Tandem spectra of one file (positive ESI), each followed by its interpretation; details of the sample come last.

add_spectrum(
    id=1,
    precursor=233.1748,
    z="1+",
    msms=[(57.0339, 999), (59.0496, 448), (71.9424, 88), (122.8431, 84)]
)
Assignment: The ion is C12H25O4+. Estimated probability 0.98. Eluted at 542 s. Energy setting: 35.
Structure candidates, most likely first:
  0.05 3-[3-(3-prop-2-enoxypropoxy)propoxy]propan-1-ol, C=CCOCCCOCCCOCCCO as [M+H]+
  0.05 Tetrapropylene glycol, CC(O)COC(C)COC(C)COC(C)CO as [M+H-H2O]+
  0.03 CC=COC(C)COCC(C)OCC(C)O as [M+H]+ (in silico)
  0.87 something else
Fragment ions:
  57.0339: C3H5O+
  59.0496: C3H7O+

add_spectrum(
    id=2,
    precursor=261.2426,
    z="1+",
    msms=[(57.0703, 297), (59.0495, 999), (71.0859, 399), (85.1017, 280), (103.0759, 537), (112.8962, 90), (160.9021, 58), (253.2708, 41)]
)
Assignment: Likely formula C15H32O3 ([M+H]+, ion C15H33O3+). Likely class: Organooxygen compounds. Estimated probability 0.97. Eluted at 533 s. Energy setting: 35.
Structure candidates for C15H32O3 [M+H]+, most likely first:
  0.45 1-[2-(2-methoxyethoxy)ethoxy]decane, CCCCCCCCCCOCCOCCOC
  0.55 something else
Fragment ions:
  57.0703: C4H9+
  59.0495: C3H7O+
  71.0859: C5H11+
  85.1017: C6H13+
  103.0759: C5H11O2+

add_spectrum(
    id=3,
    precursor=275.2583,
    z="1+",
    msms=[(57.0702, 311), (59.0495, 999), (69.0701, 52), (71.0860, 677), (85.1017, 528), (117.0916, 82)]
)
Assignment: Likely formula C16H34O3 ([M+H]+, ion C16H35O3+). Estimated probability 0.99. Eluted at 531 s. Energy setting: 35.
Structure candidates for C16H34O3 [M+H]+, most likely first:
  0.11 1-(1-decoxypropan-2-yloxy)propan-2-ol, CCCCCCCCCCOCC(C)OCC(C)O
  0.08 CC(C)CCCC(C)CCOCC(C)OCC(C)O (in silico)
  0.81 something else
Fragment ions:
  57.0702: C4H9+
  59.0495: C3H7O+
  69.0701: C5H9+
  71.0860: C5H11+
  85.1017: C6H13+
  117.0916: C6H13O2+

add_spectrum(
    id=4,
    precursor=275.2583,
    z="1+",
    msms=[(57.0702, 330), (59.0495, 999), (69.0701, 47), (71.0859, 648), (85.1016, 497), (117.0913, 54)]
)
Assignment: Likely formula C16H34O3 ([M+H]+, ion C16H35O3+). Estimated probability 0.99. Eluted at 537 s. Energy setting: 35.
Structure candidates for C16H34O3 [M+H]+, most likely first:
  0.11 1-(1-decoxypropan-2-yloxy)propan-2-ol, CCCCCCCCCCOCC(C)OCC(C)O
  0.08 CC(C)CCCC(C)CCOCC(C)OCC(C)O (in silico)
  0.81 something else
Fragment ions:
  57.0702: C4H9+
  59.0495: C3H7O+
  69.0701: C5H9+
  71.0859: C5H11+
  85.1016: C6H13+
  117.0913: C6H13O2+

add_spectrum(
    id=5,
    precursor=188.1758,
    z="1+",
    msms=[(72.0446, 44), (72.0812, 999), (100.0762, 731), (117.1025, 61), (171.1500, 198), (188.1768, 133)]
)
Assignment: Level 3: C9H21N3O | [M+H]+ | N1-Acetylspermidine or isomer | CC(=O)NCCCNCCCCN. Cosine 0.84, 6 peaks. Eluted at 541 s. Energy setting: 35.
Fragment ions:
  72.0446: C3H6NO+
  72.0812: C4H10N+
  100.0762: C5H10NO+ (C4H12N2 lost)
  117.1025: C5H13N2O+ (C4H9N lost)
  171.1500: C9H19N2O+ (NH3 lost)
  188.1768: C9H22N3O+ (precursor)

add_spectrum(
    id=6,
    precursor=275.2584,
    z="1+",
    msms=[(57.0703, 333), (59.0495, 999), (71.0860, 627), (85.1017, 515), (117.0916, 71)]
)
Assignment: Likely formula C16H34O3 ([M+H]+, ion C16H35O3+). Estimated probability 0.99. Eluted at 526 s. Energy setting: 35.
Structure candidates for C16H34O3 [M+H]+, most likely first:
  0.11 1-(1-decoxypropan-2-yloxy)propan-2-ol, CCCCCCCCCCOCC(C)OCC(C)O
  0.08 CC(C)CCCC(C)CCOCC(C)OCC(C)O (in silico)
  0.81 something else
Fragment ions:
  57.0703: C4H9+
  59.0495: C3H7O+
  71.0860: C5H11+
  85.1017: C6H13+
  117.0916: C6H13O2+

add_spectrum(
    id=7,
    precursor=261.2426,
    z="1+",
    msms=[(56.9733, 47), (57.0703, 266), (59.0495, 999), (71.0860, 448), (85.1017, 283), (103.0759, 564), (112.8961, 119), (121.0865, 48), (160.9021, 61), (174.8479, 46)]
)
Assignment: Likely formula C15H32O3 ([M+H]+, ion C15H33O3+). Estimated probability 0.95. Eluted at 538 s. Energy setting: 35.
Structure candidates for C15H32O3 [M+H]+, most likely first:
  0.45 1-[2-(2-methoxyethoxy)ethoxy]decane, CCCCCCCCCCOCCOCCOC
  0.55 something else
Fragment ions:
  57.0703: C4H9+
  59.0495: C3H7O+
  71.0860: C5H11+
  85.1017: C6H13+
  103.0759: C5H11O2+
  121.0865: C5H13O3+

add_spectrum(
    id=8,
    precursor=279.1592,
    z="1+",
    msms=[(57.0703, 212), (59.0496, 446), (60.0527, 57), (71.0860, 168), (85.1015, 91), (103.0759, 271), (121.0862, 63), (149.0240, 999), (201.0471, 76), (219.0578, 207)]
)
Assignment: The ion is C16H23O4+. Estimated probability 1.00. Eluted at 536 s. Energy setting: 35.
Structure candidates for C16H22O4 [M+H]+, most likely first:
  0.16 Octyl hydrogen phthalate, CCCCCCCCOC(=O)c1ccccc1C(=O)O
  0.06 Diisobutyl phthalate, CC(C)COC(=O)c1ccccc1C(=O)OCC(C)C
  0.05 Dibutyl phthalate, CCCCOC(=O)c1ccccc1C(=O)OCCCC
  0.73 something else
Fragment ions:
  57.0703: C4H9+
  59.0496: C3H7O+
  71.0860: C5H11+
  85.1015: C6H13+
  103.0759: C5H11O2+
  121.0862: C5H13O3+
  149.0240: C8H5O3+

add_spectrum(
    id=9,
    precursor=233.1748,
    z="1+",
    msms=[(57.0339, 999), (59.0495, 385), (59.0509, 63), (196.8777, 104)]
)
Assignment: The ion is C12H25O4+. Estimated probability 0.99. Eluted at 537 s. Energy setting: 35.
Fragment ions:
  57.0339: C3H5O+
  59.0495: C3H7O+

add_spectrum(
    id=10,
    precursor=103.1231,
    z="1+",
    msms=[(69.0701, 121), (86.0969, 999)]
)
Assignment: Likely formula C5H14N2 ([M+H]+, ion C5H15N2+). Estimated probability 0.95. Eluted at 531 s. Energy setting: 35.
Structure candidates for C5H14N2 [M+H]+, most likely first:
  0.15 Cadaverine, NCCCCCN
  0.10 Dimethylaminopropylamine, CN(C)CCCN
  0.05 N-Isopropylethylenediamine, CC(C)NCCN
  0.05 N'-methyl-N'-propan-2-ylmethanediamine, CC(C)N(C)CN
  0.04 2-methylbutane-1,1-diamine, CCC(C)C(N)N
  0.61 something else
Fragment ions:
  86.0969: C5H12N+ (NH3 lost)

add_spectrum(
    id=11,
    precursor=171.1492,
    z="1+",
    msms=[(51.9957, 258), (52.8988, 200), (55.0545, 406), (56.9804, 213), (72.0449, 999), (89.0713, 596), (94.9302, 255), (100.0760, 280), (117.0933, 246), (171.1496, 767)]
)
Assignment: The ion is C9H19N2O+. Likely class: Organic carbonic acids and derivatives. Estimated probability 0.93. Eluted at 527 s. Energy setting: 35.
Structure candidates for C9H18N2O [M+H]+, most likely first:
  0.28 3-Cyclohexyl-1,1-dimethylurea, CN(C)C(=O)NC1CCCCC1
  0.72 something else
Fragment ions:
  55.0545: C4H7+
  72.0449: C3H6NO+ (C6H13N lost)
  89.0713: C3H9N2O+ (C6H10 lost)
  100.0760: C5H10NO+ (C4H9N lost)
  171.1496: C9H19N2O+ (precursor)

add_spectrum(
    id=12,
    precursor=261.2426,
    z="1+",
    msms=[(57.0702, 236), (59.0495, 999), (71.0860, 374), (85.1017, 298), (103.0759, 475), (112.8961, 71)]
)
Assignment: Likely formula C15H32O3 ([M+H]+, ion C15H33O3+). Likely class: Organooxygen compounds. Estimated probability 0.97. Eluted at 528 s. Energy setting: 35.
Structure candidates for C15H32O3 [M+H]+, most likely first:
  0.45 1-[2-(2-methoxyethoxy)ethoxy]decane, CCCCCCCCCCOCCOCCOC
  0.55 something else
Fragment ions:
  57.0702: C4H9+
  59.0495: C3H7O+
  71.0860: C5H11+
  85.1017: C6H13+
  103.0759: C5H11O2+

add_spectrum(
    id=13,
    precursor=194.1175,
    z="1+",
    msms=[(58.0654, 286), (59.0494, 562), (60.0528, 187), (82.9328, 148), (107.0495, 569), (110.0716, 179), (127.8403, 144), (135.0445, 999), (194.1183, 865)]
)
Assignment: The ion is C11H16NO2+. Estimated probability 1.00. Eluted at 526 s. Energy setting: 35.
Structure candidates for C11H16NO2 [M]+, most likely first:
  0.33 (4-carboxyphenyl)methyl-trimethylazanium, C[N+](C)(C)Cc1ccc(C(=O)O)cc1
  0.67 something else
Fragment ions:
  58.0654: C3H8N+
  59.0494: C3H7O+
  107.0495: C7H7O+ (C4H9NO lost)
  135.0445: C8H7O2+ (C3H9N lost)
  194.1183: C11H16NO2+ (precursor)

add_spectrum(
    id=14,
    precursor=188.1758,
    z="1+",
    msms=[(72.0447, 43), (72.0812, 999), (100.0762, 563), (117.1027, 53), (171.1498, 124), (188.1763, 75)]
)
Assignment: Level 3: C9H21N3O | [M+H]+ | N1-Acetylspermidine or isomer | CC(=O)NCCCNCCCCN. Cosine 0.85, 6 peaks. Eluted at 530 s. Energy setting: 35.
Fragment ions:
  72.0447: C3H6NO+
  72.0812: C4H10N+
  100.0762: C5H10NO+ (C4H12N2 lost)
  117.1027: C5H13N2O+ (C4H9N lost)
  171.1498: C9H19N2O+ (NH3 lost)
  188.1763: C9H22N3O+ (precursor)

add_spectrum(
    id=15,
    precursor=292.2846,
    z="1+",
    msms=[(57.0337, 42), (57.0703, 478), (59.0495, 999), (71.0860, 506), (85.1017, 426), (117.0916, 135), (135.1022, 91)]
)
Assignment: Likely formula C16H34O3 ([M+NH4]+, ion C16H38NO3+). Estimated probability 0.95. Eluted at 528 s. Energy setting: 35.
Fragment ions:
  57.0337: C3H5O+
  57.0703: C4H9+
  59.0495: C3H7O+
  71.0860: C5H11+
  85.1017: C6H13+
  117.0916: C6H13O2+
  135.1022: C6H15O3+

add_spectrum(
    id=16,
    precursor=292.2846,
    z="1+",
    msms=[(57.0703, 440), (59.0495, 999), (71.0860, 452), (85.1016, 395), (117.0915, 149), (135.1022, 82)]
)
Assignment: Likely formula C16H34O3 ([M+NH4]+, ion C16H38NO3+). Estimated probability 0.95. Eluted at 539 s. Energy setting: 35.
Fragment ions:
  57.0703: C4H9+
  59.0495: C3H7O+
  71.0860: C5H11+
  85.1016: C6H13+
  117.0915: C6H13O2+
  135.1022: C6H15O3+

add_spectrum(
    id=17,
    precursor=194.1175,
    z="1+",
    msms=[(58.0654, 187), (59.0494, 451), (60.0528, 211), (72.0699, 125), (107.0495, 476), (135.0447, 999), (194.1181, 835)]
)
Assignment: The ion is C11H16NO2+. Estimated probability 1.00. Eluted at 533 s. Energy setting: 35.
Structure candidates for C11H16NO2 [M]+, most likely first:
  0.33 (4-carboxyphenyl)methyl-trimethylazanium, C[N+](C)(C)Cc1ccc(C(=O)O)cc1
  0.67 something else
Fragment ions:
  58.0654: C3H8N+
  59.0494: C3H7O+
  107.0495: C7H7O+ (C4H9NO lost)
  135.0447: C8H7O2+ (C3H9N lost)
  194.1181: C11H16NO2+ (precursor)

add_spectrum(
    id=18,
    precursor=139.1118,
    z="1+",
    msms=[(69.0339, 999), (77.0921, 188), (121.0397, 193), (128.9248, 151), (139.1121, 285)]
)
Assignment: The ion is C9H15O+. Estimated probability 1.00. Eluted at 540 s. Energy setting: 35.
Structure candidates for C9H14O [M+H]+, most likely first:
  0.34 Isophorone, CC1=CC(=O)CC(C)(C)C1
  0.66 something else
Fragment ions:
  69.0339: C4H5O+ (C5H10 lost)
  139.1121: C9H15O+ (precursor)

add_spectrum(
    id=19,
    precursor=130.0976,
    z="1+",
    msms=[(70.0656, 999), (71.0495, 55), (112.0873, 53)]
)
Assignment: The ion is C5H12N3O+. Possibly formed in the source. Estimated probability 1.00. Eluted at 529 s. Energy setting: 35.
Fragment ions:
  70.0656: C4H8N+ (CH4N2O lost)
  71.0495: C4H7O+ (CH5N3 lost)
  112.0873: C5H10N3+ (H2O lost)

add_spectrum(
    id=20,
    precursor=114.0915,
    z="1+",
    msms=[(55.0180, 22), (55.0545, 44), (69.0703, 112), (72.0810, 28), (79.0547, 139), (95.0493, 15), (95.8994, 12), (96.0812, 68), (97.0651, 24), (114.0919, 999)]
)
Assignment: The ion is C6H12NO+. Possibly formed in the source. Estimated probability 1.00. Eluted at 528 s. Energy setting: 35.
Fragment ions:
  55.0180: C3H3O+ (C3H9N lost)
  55.0545: C4H7+ (C2H5NO lost)
  69.0703: C5H9+ (CH3NO lost)
  72.0810: C4H10N+ (C2H2O lost)
  79.0547: C6H7+ (H2O + NH3 lost)
  96.0812: C6H10N+ (H2O lost)
  97.0651: C6H9O+ (NH3 lost)
  114.0919: C6H12NO+ (precursor)

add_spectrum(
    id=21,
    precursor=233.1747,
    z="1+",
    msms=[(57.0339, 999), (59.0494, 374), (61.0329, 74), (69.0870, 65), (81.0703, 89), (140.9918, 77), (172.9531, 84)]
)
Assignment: The ion is C12H25O4+. Estimated probability 0.98. Eluted at 532 s. Energy setting: 35.
Structure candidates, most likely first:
  0.05 C=CCOCC(C)OCC(C)OCC(C)O as [M+H]+
  0.05 Tetrapropylene glycol, CC(O)COC(C)COC(C)COC(C)CO as [M+H-H2O]+
  0.90 something else
Fragment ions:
  57.0339: C3H5O+
  59.0494: C3H7O+
  81.0703: C6H9+

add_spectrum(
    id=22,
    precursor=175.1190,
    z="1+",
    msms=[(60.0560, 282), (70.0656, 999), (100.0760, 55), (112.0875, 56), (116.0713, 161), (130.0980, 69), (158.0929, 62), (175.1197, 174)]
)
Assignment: Putatively Arginine (C6H14N4O2, [M+H]+): N=C(N)NCCCC(N)C(=O)O. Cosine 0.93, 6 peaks. Eluted at 528 s. Energy setting: 35.
Fragment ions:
  70.0656: C4H8N+
  112.0875: C5H10N3+ (CH5NO2 lost)
  116.0713: C5H10NO2+ (piece *CCCC(N)C(=O)O)
  130.0980: C5H12N3O+ (CH3NO lost)
  158.0929: C6H12N3O2+ (NH3 lost)
  175.1197: C6H15N4O2+ (precursor)

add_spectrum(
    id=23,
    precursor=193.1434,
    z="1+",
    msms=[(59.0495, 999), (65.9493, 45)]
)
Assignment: The ion is C9H21O4+. Estimated probability 0.92. Eluted at 529 s. Energy setting: 35.
Structure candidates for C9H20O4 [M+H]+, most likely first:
  0.20 2-[2-(2-hydroxypropoxy)propoxy]propan-1-ol, CC(O)COC(C)COC(C)CO
  0.04 CC(CO)OCCCOCCCO (in silico)
  0.03 CCOCCC(OCC)OCCO (in silico)
  0.73 something else
Fragment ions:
  59.0495: C3H7O+

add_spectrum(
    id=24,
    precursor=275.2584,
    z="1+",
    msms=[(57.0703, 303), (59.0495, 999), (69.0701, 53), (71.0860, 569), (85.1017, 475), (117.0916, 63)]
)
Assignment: Likely formula C16H34O3 ([M+H]+, ion C16H35O3+). Estimated probability 0.99. Eluted at 542 s. Energy setting: 35.
Structure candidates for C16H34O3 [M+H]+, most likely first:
  0.11 1-(1-decoxypropan-2-yloxy)propan-2-ol, CCCCCCCCCCOCC(C)OCC(C)O
  0.08 CC(C)CCCC(C)CCOCC(C)OCC(C)O (in silico)
  0.81 something else
Fragment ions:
  57.0703: C4H9+
  59.0495: C3H7O+
  69.0701: C5H9+
  71.0860: C5H11+
  85.1017: C6H13+
  117.0916: C6H13O2+

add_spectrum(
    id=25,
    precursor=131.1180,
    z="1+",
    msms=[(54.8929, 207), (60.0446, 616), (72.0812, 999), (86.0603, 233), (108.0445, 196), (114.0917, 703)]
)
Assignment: Likely formula C6H14N2O ([M+H]+, ion C6H15N2O+). Likely class: Carboximidic acids and derivatives. Estimated probability 0.95. Eluted at 538 s. Energy setting: 35.
Structure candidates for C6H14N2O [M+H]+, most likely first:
  0.48 N-acetylputrescine, CC(=O)NCCCCN
  0.52 something else
Fragment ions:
  60.0446: C2H6NO+ (C4H9N lost)
  72.0812: C4H10N+ (C2H5NO lost)
  86.0603: C4H8NO+ (C2H7N lost)
  114.0917: C6H12NO+ (NH3 lost)

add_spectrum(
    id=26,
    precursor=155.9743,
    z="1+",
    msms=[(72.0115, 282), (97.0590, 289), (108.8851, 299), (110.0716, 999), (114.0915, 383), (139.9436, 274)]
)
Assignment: Unassigned. Eluted at 542 s. Energy setting: 35.

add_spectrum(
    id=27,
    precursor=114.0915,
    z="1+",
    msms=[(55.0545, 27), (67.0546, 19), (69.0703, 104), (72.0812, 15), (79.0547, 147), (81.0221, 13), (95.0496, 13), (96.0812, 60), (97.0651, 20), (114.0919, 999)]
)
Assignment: The ion is C6H12NO+. Possibly formed in the source. Estimated probability 1.00. Eluted at 535 s. Energy setting: 35.
Fragment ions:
  55.0545: C4H7+ (C2H5NO lost)
  67.0546: C5H7+ (CH5NO lost)
  69.0703: C5H9+ (CH3NO lost)
  72.0812: C4H10N+ (C2H2O lost)
  79.0547: C6H7+ (H2O + NH3 lost)
  96.0812: C6H10N+ (H2O lost)
  97.0651: C6H9O+ (NH3 lost)
  114.0919: C6H12NO+ (precursor)

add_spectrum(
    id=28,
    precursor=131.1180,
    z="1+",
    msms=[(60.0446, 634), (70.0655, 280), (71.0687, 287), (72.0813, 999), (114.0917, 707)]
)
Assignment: Likely formula C6H14N2O ([M+H]+, ion C6H15N2O+). Estimated probability 0.96. Eluted at 529 s. Energy setting: 35.
Structure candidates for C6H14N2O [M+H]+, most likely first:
  0.48 N-acetylputrescine, CC(=O)NCCCCN
  0.52 something else
Fragment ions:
  60.0446: C2H6NO+ (C4H9N lost)
  70.0655: C4H8N+ (C2H7NO lost)
  72.0813: C4H10N+ (C2H5NO lost)
  114.0917: C6H12NO+ (NH3 lost)

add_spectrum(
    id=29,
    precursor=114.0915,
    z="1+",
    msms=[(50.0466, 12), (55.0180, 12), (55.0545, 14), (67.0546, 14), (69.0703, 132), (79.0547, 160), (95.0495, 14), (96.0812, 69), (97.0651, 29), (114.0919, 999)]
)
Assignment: The ion is C6H12NO+. Possibly formed in the source. Estimated probability 1.00. Eluted at 540 s. Energy setting: 35.
Fragment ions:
  55.0180: C3H3O+ (C3H9N lost)
  55.0545: C4H7+ (C2H5NO lost)
  67.0546: C5H7+ (CH5NO lost)
  69.0703: C5H9+ (CH3NO lost)
  79.0547: C6H7+ (H2O + NH3 lost)
  96.0812: C6H10N+ (H2O lost)
  97.0651: C6H9O+ (NH3 lost)
  114.0919: C6H12NO+ (precursor)

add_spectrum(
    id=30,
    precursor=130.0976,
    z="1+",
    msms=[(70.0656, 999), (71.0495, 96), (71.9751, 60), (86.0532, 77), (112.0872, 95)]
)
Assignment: The ion is C5H12N3O+. Possibly formed in the source. Estimated probability 1.00. Eluted at 535 s. Energy setting: 35.
Fragment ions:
  70.0656: C4H8N+ (CH4N2O lost)
  71.0495: C4H7O+ (CH5N3 lost)
  112.0872: C5H10N3+ (H2O lost)

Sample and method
Sample origin: Vibrio cholerae
Acquired on: Thermo Fusion Orbitrap
Material: bacterial cells
Strain: N16961 background
Method: hilic pos
Sample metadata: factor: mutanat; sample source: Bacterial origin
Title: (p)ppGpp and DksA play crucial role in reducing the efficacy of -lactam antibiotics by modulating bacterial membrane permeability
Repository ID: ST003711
